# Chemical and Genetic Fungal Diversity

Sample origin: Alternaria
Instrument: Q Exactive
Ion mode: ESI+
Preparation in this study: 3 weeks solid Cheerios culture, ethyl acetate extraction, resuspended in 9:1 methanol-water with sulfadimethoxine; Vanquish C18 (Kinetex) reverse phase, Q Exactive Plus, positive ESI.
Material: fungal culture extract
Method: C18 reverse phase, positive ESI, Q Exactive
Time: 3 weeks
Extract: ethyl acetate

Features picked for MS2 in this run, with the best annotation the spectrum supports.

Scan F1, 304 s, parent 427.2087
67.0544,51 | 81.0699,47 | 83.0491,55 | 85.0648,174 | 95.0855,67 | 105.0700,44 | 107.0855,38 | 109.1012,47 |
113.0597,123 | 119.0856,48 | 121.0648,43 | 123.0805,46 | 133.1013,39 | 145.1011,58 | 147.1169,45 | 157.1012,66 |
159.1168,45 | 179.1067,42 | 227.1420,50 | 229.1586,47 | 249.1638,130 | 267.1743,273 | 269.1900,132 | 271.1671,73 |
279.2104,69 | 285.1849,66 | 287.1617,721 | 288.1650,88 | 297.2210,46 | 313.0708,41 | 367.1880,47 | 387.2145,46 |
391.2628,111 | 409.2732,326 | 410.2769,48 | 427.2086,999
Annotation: Likely formula C23H32O6 ([M+Na]+, ion C23H32NaO6+). Estimated probability 0.92.
Assigned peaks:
  m/z 67.0544 C5H7+
  m/z 81.0699 C6H9+
  m/z 83.0491 C5H7O+
  m/z 85.0648 C5H9O+
  m/z 95.0855 C7H11+
  m/z 105.0700 C8H9+
  m/z 107.0855 C8H11+
  m/z 109.1012 C8H13+
  m/z 113.0597 C6H9O2+
  m/z 119.0856 C9H11+
  m/z 121.0648 C8H9O+
  m/z 123.0805 C8H11O+
  m/z 133.1013 C10H13+
  m/z 145.1011 C11H13+
  m/z 147.1169 C11H15+
  m/z 157.1012 C12H13+
  m/z 159.1168 C12H15+
  m/z 179.1067 C11H15O2+
  m/z 229.1586 C16H21O+
  m/z 249.1638 C19H21+
  m/z 267.1743 C19H23O+
  m/z 269.1900 C19H25O+
  m/z 271.1671 C16H24NaO2+
  m/z 279.2104 C21H27+
  m/z 285.1849 C19H25O2+
  m/z 287.1617 C16H24NaO3+
  m/z 297.2210 C21H29O+
  m/z 367.1880 C21H28NaO4+ (C2H4O2 lost)
  m/z 427.2086 C23H32NaO6+ precursor

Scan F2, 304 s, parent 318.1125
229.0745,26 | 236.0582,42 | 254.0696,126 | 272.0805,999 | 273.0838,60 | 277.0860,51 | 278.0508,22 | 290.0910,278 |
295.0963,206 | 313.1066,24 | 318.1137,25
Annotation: Unknown.

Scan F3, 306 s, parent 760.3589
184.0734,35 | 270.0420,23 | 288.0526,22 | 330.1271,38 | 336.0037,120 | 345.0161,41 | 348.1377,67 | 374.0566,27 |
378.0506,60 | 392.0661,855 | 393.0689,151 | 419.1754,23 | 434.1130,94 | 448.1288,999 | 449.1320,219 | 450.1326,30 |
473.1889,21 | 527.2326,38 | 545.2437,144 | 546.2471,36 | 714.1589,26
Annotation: No annotation.

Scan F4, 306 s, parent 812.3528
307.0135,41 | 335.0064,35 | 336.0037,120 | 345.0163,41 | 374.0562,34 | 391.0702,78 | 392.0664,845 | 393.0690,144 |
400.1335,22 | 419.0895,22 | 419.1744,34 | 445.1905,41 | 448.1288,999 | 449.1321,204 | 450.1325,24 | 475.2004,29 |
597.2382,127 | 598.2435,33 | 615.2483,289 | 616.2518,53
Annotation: Unknown.

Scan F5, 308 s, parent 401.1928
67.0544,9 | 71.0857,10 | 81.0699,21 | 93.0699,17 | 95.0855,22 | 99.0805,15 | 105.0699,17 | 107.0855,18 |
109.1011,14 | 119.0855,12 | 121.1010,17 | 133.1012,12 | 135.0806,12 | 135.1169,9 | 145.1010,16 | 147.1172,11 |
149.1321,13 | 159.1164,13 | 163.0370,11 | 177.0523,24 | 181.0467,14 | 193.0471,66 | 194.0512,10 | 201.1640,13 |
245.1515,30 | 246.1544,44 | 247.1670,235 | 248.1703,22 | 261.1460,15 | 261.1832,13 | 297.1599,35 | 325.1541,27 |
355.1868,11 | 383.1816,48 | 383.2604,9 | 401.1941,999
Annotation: Likely formula C21H30O6 ([M+Na]+, ion C21H30NaO6+). Estimated probability 0.98.
Assigned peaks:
  m/z 71.0857 C5H11+
  m/z 81.0699 C6H9+
  m/z 93.0699 C7H9+
  m/z 95.0855 C7H11+
  m/z 99.0805 C6H11O+
  m/z 105.0699 C8H9+
  m/z 107.0855 C8H11+
  m/z 109.1011 C8H13+
  m/z 119.0855 C9H11+
  m/z 133.1012 C10H13+
  m/z 135.0806 C9H11O+
  m/z 145.1010 C11H13+
  m/z 147.1172 C11H15+
  m/z 149.1321 C11H17+
  m/z 159.1164 C12H15+
  m/z 163.0370 C7H8NaO3+
  m/z 177.0523 C8H10NaO3+
  m/z 181.0467 C7H10NaO4+
  m/z 193.0471 C8H10NaO4+
  m/z 201.1640 C15H21+
  m/z 245.1515 C14H22NaO2+
  m/z 247.1670 C14H24NaO2+
  m/z 261.1460 C14H22NaO3+
  m/z 261.1832 C15H26NaO2+
  m/z 355.1868 C20H28NaO4+ (CH2O2 lost)
  m/z 383.1816 C21H28NaO5+ (H2O lost)
  m/z 401.1941 C21H30NaO6+ precursor

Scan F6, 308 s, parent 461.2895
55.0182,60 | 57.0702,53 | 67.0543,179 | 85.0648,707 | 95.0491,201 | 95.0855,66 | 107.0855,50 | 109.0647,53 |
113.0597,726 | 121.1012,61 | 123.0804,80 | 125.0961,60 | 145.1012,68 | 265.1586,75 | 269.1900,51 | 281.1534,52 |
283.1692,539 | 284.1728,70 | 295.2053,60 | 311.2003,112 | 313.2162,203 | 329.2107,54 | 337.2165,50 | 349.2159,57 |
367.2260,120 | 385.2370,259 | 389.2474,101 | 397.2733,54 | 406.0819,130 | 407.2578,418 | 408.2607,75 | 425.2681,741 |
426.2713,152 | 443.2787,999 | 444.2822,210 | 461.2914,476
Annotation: The ion is C27H41O6+. Estimated probability 1.00.
Assigned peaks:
  m/z 55.0182 C3H3O+
  m/z 57.0702 C4H9+
  m/z 67.0543 C5H7+
  m/z 85.0648 C5H9O+
  m/z 95.0491 C6H7O+
  m/z 95.0855 C7H11+
  m/z 107.0855 C8H11+
  m/z 109.0647 C7H9O+
  m/z 113.0597 C6H9O2+
  m/z 123.0804 C8H11O+
  m/z 125.0961 C8H13O+
  m/z 145.1012 C11H13+
  m/z 269.1900 C19H25O+
  m/z 283.1692 C19H23O2+
  m/z 295.2053 C21H27O+
  m/z 311.2003 C21H27O2+
  m/z 313.2162 C21H29O2+
  m/z 329.2107 C21H29O3+
  m/z 349.2159 C24H29O2+
  m/z 367.2260 C24H31O3+ (C3H10O3 lost)
  m/z 385.2370 C24H33O4+ (C3H8O2 lost)
  m/z 389.2474 C27H33O2+ (H8O4 lost)
  m/z 397.2733 C26H37O3+ (CH2O2 + H2O lost)
  m/z 407.2578 C27H35O3+ (3 H2O lost)
  m/z 425.2681 C27H37O4+ (2 H2O lost)
  m/z 443.2787 C27H39O5+ (H2O lost)
  m/z 461.2914 C27H41O6+ precursor

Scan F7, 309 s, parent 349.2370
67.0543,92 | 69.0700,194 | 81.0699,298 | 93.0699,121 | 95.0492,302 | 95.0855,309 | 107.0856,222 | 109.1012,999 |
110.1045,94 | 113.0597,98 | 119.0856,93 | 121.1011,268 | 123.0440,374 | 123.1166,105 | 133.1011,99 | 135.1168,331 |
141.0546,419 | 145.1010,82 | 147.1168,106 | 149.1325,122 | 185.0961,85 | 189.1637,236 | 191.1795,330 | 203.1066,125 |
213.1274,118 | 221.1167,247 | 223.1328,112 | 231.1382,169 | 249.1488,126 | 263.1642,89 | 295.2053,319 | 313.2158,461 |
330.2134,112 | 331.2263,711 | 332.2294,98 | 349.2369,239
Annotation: The ion is C21H33O4+. Class: Prenol lipids. Estimated probability 1.00.
Assigned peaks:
  m/z 67.0543 C5H7+
  m/z 69.0700 C5H9+
  m/z 81.0699 C6H9+
  m/z 93.0699 C7H9+
  m/z 95.0492 C6H7O+
  m/z 95.0855 C7H11+
  m/z 107.0856 C8H11+
  m/z 109.1012 C8H13+
  m/z 113.0597 C6H9O2+
  m/z 119.0856 C9H11+
  m/z 123.0440 C7H7O2+
  m/z 123.1166 C9H15+
  m/z 133.1011 C10H13+
  m/z 135.1168 C10H15+
  m/z 141.0546 C7H9O3+
  m/z 145.1010 C11H13+
  m/z 147.1168 C11H15+
  m/z 149.1325 C11H17+
  m/z 185.0961 C13H13O+
  m/z 189.1637 C14H21+
  m/z 191.1795 C14H23+
  m/z 203.1066 C13H15O2+
  m/z 221.1167 C13H17O3+
  m/z 223.1328 C13H19O3+
  m/z 231.1382 C15H19O2+
  m/z 249.1488 C15H21O3+
  m/z 263.1642 C16H23O3+ (C5H10O lost)
  m/z 295.2053 C21H27O+ (3 H2O lost)
  m/z 313.2158 C21H29O2+ (2 H2O lost)
  m/z 331.2263 C21H31O3+ (H2O lost)
  m/z 349.2369 C21H33O4+ precursor

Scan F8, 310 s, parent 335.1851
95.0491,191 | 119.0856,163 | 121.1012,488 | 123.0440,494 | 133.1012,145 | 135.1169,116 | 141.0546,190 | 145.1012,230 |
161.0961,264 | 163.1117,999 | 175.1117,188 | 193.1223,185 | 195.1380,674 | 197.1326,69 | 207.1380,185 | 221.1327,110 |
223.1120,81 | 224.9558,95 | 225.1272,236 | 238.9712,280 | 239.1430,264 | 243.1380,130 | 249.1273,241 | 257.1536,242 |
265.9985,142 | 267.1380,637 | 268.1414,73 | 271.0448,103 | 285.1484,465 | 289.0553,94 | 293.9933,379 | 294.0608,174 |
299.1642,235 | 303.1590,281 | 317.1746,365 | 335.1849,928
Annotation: The ion is C19H27O5+. Estimated probability 1.00.
Assigned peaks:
  m/z 95.0491 C6H7O+
  m/z 119.0856 C9H11+
  m/z 123.0440 C7H7O2+
  m/z 133.1012 C10H13+
  m/z 135.1169 C10H15+
  m/z 141.0546 C7H9O3+
  m/z 145.1012 C11H13+
  m/z 161.0961 C11H13O+
  m/z 163.1117 C11H15O+
  m/z 175.1117 C12H15O+
  m/z 193.1223 C12H17O2+
  m/z 195.1380 C12H19O2+
  m/z 197.1326 C15H17+
  m/z 207.1380 C13H19O2+
  m/z 221.1327 C17H17+
  m/z 223.1120 C16H15O+
  m/z 225.1272 C16H17O+
  m/z 239.1430 C17H19O+ (C2H8O4 lost)
  m/z 243.1380 C16H19O2+ (C3H8O3 lost)
  m/z 249.1273 C18H17O+ (CH10O4 lost)
  m/z 257.1536 C17H21O2+ (C2H6O3 lost)
  m/z 267.1380 C18H19O2+ (CH8O3 lost)
  m/z 285.1484 C18H21O3+ (CH6O2 lost)
  m/z 299.1642 C19H23O3+ (2 H2O lost)
  m/z 303.1590 C18H23O4+ (CH4O lost)
  m/z 317.1746 C19H25O4+ (H2O lost)
  m/z 335.1849 C19H27O5+ precursor
